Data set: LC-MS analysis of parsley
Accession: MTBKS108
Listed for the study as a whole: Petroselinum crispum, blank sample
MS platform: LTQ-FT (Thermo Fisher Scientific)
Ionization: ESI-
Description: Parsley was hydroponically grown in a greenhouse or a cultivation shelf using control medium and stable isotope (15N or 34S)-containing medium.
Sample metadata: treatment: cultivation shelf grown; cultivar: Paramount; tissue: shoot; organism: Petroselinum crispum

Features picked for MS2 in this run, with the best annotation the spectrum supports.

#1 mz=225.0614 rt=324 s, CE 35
179.0565;100[C6H11O6- loss of CH2O2] 180.9488;20 207.0378;16 165.1724;5
Annotation?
Ion formula C7H13O8-; adduct and structure open.

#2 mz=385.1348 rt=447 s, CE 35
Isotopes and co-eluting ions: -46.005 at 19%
339.1299;100[C13H23O10- loss of CH2O2] 340.9135;6 339.8584;5 296.8975;2 341.6683;2
What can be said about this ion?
Ion formula C14H25O12-; adduct and structure open.

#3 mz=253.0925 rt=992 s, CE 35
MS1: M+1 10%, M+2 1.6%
207.0871;100[C8H15O6- loss of CH2O2] 132.9390;6 178.8821;5 163.0588;4
Best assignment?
Ion formula C9H17O8-; adduct and structure open.

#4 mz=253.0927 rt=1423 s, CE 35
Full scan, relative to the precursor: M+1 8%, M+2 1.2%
207.0873;100[C8H15O6- loss of CH2O2] 234.9784;5
What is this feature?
Ion formula C9H17O8-; adduct and structure open.

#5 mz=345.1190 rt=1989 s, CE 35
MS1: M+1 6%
299.1139;100[C14H19O7- loss of CH2O2]
Identity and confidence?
Ion formula C15H21O9-; adduct and structure open.

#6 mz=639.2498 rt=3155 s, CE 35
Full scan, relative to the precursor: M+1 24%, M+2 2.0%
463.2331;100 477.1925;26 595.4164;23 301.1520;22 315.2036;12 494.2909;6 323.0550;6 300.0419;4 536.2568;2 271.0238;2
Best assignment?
Formula C35H39F3N2O4S ([M-H]-), rings plus double bonds: 16. No structure assigned.

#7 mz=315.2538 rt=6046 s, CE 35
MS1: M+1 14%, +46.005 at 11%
297.2432;100[C18H33O3- loss of H2O] 269.3243;2 271.2731;2
What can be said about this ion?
Likely formula C18H36O4 ([M-H]-, ion C18H35O4-). Class: Fatty Acyls.
Structure candidates for C18H36O4 [M-H]-, most likely first: 9,10-Dihydroxystearic acid, CCCCCCCCC(O)C(O)CCCCCCCC(=O)O 27%; 9,18-dihydroxyoctadecanoic acid, O=C(O)CCCCCCCC(O)CCCCCCCCCO 10%; 10,18-dihydroxyoctadecanoic acid, O=C(O)CCCCCCCCC(O)CCCCCCCCO 7%; 12,18-dihydroxyoctadecanoate, O=C(O)CCCCCCCCCCC(O)CCCCCCO 4%; something else 52%
